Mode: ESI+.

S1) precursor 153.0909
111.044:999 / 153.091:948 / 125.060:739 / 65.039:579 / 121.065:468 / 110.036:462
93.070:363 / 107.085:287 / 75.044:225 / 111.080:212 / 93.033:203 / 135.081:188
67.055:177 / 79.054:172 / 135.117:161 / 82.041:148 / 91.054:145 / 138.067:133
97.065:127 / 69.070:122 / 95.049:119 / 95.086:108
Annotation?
The ion is C9H13O2+. Retention 4.1 min.
Assigned peaks: 65.039 C5H5+ loss of C4H8O2 | 67.055 C5H7+ loss of C4H6O2 | 69.070 C5H9+ loss of C4H4O2 | 75.044 C3H7O2+ loss of C6H6 | 79.054 C6H7+ loss of C3H6O2 | 91.054 C7H7+ loss of C2H6O2 | 93.033 C6H5O+ loss of C3H8O | 93.070 C7H9+ loss of C2H4O2 | 95.049 C6H7O+ loss of C3H6O | 95.086 C7H11+ loss of C2H2O2 | 97.065 C6H9O+ loss of C3H4O | 107.085 C8H11+ loss of CH2O2 | 110.036 C6H6O2+• | 111.044 C6H7O2+ loss of C3H6 | 111.080 C7H11O+ loss of C2H2O | 121.065 C8H9O+ loss of CH4O | 125.060 C7H9O2+ loss of C2H4 | 135.081 C9H11O+ loss of H2O | 138.067 C8H10O2+• | 153.091 C9H13O2+ (precursor)

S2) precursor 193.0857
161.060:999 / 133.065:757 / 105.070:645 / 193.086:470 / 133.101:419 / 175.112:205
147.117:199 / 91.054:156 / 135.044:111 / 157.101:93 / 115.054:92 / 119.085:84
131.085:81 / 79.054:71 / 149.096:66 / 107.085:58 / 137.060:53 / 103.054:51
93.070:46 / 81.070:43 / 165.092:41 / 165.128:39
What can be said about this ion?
The ion is C11H13O3+. Retention 4.0 min.
Assigned peaks: 79.054 C6H7+ loss of C5H6O3 | 81.070 C6H9+ loss of C5H4O3 | 91.054 C7H7+ loss of C4H6O3 | 93.070 C7H9+ loss of C4H4O3 | 103.054 C8H7+ loss of C3H6O3 | 105.070 C8H9+ loss of C3H4O3 | 107.085 C8H11+ loss of C3H2O3 | 115.054 C9H7+ loss of C2H6O3 | 119.085 C9H11+ loss of C2H2O3 | 131.085 C10H11+ loss of CH2O3 | 133.065 C9H9O+ loss of C2H4O2 | 135.044 C8H7O2+ loss of C3H6O | 137.060 C8H9O2+ loss of C3H4O | 149.096 C10H13O+ loss of CO2 | 161.060 C10H9O2+ loss of CH4O | 165.092 C10H13O2+ loss of CO | 193.086 C11H13O3+ (precursor)

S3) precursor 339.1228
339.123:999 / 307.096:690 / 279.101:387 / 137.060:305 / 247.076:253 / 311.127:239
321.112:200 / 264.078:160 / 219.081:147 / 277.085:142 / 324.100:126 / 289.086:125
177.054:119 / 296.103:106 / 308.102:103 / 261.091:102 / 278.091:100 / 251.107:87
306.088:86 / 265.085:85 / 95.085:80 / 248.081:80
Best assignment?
The ion is C20H19O5+. Retention 4.3 min.
Assigned peaks: 95.085 C7H11+ | 137.060 C8H9O2+ | 177.054 C10H9O3+ loss of C10H10O2 | 219.081 C16H11O+ loss of C4H8O4 | 247.076 C17H11O2+ loss of C3H8O3 | 251.107 C17H15O2+ loss of C3H4O3 | 261.091 C18H13O2+ loss of C2H6O3 | 264.078 C17H12O3+• | 265.085 C17H13O3+ loss of C3H6O2 | 277.085 C18H13O3+ loss of C2H6O2 | 279.101 C18H15O3+ loss of C2H4O2 | 289.086 C19H13O3+ loss of CH6O2 | 296.103 C18H16O4+• | 306.088 C19H14O4+• | 307.096 C19H15O4+ loss of CH4O | 311.127 C19H19O4+ loss of CO | 321.112 C20H17O4+ loss of H2O | 324.100 C19H16O5+• | 339.123 C20H19O5+ (precursor)

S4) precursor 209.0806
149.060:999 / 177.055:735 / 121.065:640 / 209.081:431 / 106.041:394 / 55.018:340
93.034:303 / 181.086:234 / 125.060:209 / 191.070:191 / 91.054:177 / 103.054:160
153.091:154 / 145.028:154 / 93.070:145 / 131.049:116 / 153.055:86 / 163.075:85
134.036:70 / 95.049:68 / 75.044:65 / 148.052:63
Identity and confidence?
The ion is C11H13O4+. Retention 3.6 min.
Assigned peaks: 55.018 C3H3O+ loss of C8H10O3 | 75.044 C3H7O2+ loss of C8H6O2 | 91.054 C7H7+ loss of C4H6O4 | 93.034 C6H5O+ loss of C5H8O3 | 93.070 C7H9+ loss of C4H4O4 | 95.049 C6H7O+ loss of C5H6O3 | 103.054 C8H7+ loss of C3H6O4 | 106.041 C7H6O+• | 121.065 C8H9O+ loss of C3H4O3 | 125.060 C7H9O2+ loss of C4H4O2 | 131.049 C9H7O+ loss of C2H6O3 | 145.028 C9H5O2+ loss of C2H8O2 | 149.060 C9H9O2+ loss of C2H4O2 | 153.055 C8H9O3+ loss of C3H4O | 153.091 C9H13O2+ loss of C2O2 | 163.075 C10H11O2+ loss of CH2O2 | 177.055 C10H9O3+ loss of CH4O | 181.086 C10H13O3+ loss of CO | 191.070 C11H11O3+ loss of H2O | 209.081 C11H13O4+ (precursor)

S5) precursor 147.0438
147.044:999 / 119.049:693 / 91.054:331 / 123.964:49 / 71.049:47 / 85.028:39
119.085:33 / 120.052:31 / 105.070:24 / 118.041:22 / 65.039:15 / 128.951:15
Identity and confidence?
The ion is C9H7O2+. Retention 3.1 min.
Assigned peaks: 91.054 C7H7+ loss of C2O2 | 119.049 C8H7O+ loss of CO | 147.044 C9H7O2+ (precursor)

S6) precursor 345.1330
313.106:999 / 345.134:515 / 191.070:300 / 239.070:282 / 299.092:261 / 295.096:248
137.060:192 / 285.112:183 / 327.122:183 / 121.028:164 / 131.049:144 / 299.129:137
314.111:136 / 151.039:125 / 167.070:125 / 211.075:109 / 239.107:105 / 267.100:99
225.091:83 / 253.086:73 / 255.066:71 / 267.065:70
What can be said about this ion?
Likely formula C19H20O6 ([M+H]+, ion C19H21O6+). Retention 3.5 min.
Assigned peaks: 121.028 C7H5O2+ | 131.049 C9H7O+ | 137.060 C8H9O2+ | 151.039 C8H7O3+ loss of C11H14O3 | 167.070 C9H11O3+ loss of C10H10O3 | 191.070 C11H11O3+ loss of C8H10O3 | 211.075 C14H11O2+ loss of C5H10O4 | 225.091 C15H13O2+ loss of C4H8O4 | 239.070 C15H11O3+ loss of C4H10O3 | 239.107 C16H15O2+ loss of C3H6O4 | 253.086 C16H13O3+ loss of C3H8O3 | 255.066 C15H11O4+ loss of C4H10O2 | 267.065 C16H11O4+ loss of C3H10O2 | 267.100 C17H15O3+ loss of C2H6O3 | 285.112 C17H17O4+ loss of C2H4O2 | 295.096 C18H15O4+ loss of CH6O2 | 299.092 C17H15O5+ loss of C2H6O | 299.129 C18H19O4+ loss of CH2O2 | 313.106 C18H17O5+ loss of CH4O | 327.122 C19H19O5+ loss of H2O | 345.134 C19H21O6+ (precursor)

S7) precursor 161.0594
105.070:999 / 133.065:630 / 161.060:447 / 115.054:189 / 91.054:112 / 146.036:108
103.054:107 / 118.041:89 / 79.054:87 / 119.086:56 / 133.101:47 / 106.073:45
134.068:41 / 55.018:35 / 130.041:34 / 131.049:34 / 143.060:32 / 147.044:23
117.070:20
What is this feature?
The ion is C10H9O2+. Retention 4.3 min.
Assigned peaks: 79.054 C6H7+ loss of C4H2O2 | 91.054 C7H7+ loss of C3H2O2 | 103.054 C8H7+ loss of C2H2O2 | 105.070 C8H9+ loss of C2O2 | 115.054 C9H7+ loss of CH2O2 | 133.065 C9H9O+ loss of CO | 146.036 C9H6O2+• | 161.060 C10H9O2+ (precursor)

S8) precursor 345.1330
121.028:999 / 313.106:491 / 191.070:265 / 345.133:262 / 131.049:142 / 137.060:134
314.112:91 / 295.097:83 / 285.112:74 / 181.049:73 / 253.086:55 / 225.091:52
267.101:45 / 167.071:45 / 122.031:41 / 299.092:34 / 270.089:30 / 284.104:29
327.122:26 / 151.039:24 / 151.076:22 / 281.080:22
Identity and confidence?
Tentative composition C19H21O6+. Retention 4.3 min.
Assigned peaks: 121.028 C7H5O2+ | 131.049 C9H7O+ | 137.060 C8H9O2+ | 167.071 C9H11O3+ loss of C10H10O3 | 181.049 C9H9O4+ loss of C10H12O2 | 191.070 C11H11O3+ loss of C8H10O3 | 225.091 C15H13O2+ loss of C4H8O4 | 253.086 C16H13O3+ loss of C3H8O3 | 267.101 C17H15O3+ loss of C2H6O3 | 285.112 C17H17O4+ loss of C2H4O2 | 295.097 C18H15O4+ loss of CH6O2 | 313.106 C18H17O5+ loss of CH4O | 345.133 C19H21O6+ (precursor)

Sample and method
MS platform: Q Exactive
Preparation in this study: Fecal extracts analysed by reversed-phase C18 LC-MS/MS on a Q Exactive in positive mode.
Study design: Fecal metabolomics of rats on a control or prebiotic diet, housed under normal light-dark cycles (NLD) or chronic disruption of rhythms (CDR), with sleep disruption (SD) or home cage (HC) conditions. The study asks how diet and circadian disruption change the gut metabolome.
Run type: medium control
Data set: ONR Primary - Rat - fecal
